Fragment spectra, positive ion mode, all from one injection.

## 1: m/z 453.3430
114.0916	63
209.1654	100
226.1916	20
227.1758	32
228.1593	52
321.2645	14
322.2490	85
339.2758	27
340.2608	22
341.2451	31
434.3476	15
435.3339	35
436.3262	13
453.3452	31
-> Composition C24H45N4O4+; not identified further. Likely class: Lactams. Observed at 223 s.
Fragment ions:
114.0916 C6H12NO+
209.1654 C12H21N2O+
226.1916 C12H24N3O+
227.1758 C12H23N2O2+
228.1593 C12H22NO3+
321.2645 C18H33N4O+ loss of C6H12O3
322.2490 C18H32N3O2+ loss of C6H13NO2
339.2758 C18H35N4O2+ loss of C6H10O2
341.2451 C18H33N2O4+ loss of C6H12N2
435.3339 C24H43N4O3+ loss of H2O
453.3452 C24H45N4O4+ precursor

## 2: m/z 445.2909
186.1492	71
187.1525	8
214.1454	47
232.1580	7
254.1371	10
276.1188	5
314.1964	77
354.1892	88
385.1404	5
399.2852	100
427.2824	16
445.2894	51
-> Likely formula C22H40N2O7 ([M+H]+, ion C22H41N2O7+). Likely class: Peptidomimetics. Another ion of the same compound would help confirm this. Observed at 393 s.
Fragment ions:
186.1492 C10H20NO2+
214.1454 C14H18N2+•
314.1964 C16H28NO5+ loss of C6H13NO2
399.2852 C21H39N2O5+ loss of CH2O2
427.2824 C22H39N2O6+ loss of H2O
445.2894 C22H41N2O7+ precursor

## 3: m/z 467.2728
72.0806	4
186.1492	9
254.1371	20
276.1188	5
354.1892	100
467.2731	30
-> Likely formula C22H40N2O7 ([M+Na]+, ion C22H40N2NaO7+). Likely class: Peptidomimetics. Observed at 393 s.
Fragment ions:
72.0806 C4H10N+
186.1492 C10H20NO2+
254.1371 C11H21NNaO4+
467.2731 C22H40N2NaO7+ precursor

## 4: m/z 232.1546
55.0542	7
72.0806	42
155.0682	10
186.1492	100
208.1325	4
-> Composition C11H22NO4+; not identified further. Likely class: Carboxylic acids and derivatives. Observed at 394 s.
Fragment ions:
55.0542 C4H7+ loss of C7H15NO4
72.0806 C4H10N+ loss of C7H12O4
186.1492 C10H20NO2+ loss of CH2O2

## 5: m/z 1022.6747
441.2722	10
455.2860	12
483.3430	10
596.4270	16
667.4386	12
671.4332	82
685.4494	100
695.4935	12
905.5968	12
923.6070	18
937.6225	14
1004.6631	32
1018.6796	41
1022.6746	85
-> Composition C52H92N7O13+; not identified further. Likely class: Peptidomimetics. Observed at 611 s.
Fragment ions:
923.6070 C47H83N6O12+ loss of C5H9NO
937.6225 C48H85N6O12+ loss of C4H7NO
1004.6631 C52H90N7O12+ loss of H2O
1022.6746 C52H92N7O13+ precursor

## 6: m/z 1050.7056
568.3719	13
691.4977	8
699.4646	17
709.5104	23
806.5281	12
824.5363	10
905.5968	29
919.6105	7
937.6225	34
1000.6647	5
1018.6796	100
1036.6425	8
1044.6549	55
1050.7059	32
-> Composition C54H96N7O13+; not identified further. Likely class: Peptidomimetics. Observed at 612 s.
Fragment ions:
806.5281 C42H72N5O10+
1000.6647 C53H90N7O11+ loss of CH6O2
1018.6796 C53H92N7O12+ loss of CH4O
1050.7059 C54H96N7O13+ precursor

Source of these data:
Organism: Bacillus
Acquired on: Waters Vion IMS QTof
Preparation in this study: Broth supernatant extracted with ethyl acetate, dried, resuspended in 1:1 acetonitrile:water with 1% formic acid, diluted in methanol, filtered. UPLC BEH C18 reversed phase, low pH, Vion IMS QTof.
Study design: Fermentation broths of 20 Bacillus strains were tested for antibacterial activity against a highly lethal Vibrio strain. Strains fall into two phylogenetic groups (B1 and B2), with B2 showing stronger inhibition. Metabolomics with PCA and OPLS-DA was used to find biomarkers of the active group.
Material: fermentation broth supernatant
Strain: Bacillus phylogenetic group B2
Extract: ethyl acetate
This injection: chromatography: Reversed phase; ACQUITY UPLC BEH C18 (50 x 2.1mm,1.7um)
Project: Metabolomics and Molecular Networking-Guided Screening of Bacillus-Derived Bioactive Compounds Against a Highly Lethal Vibrio Species
Accession: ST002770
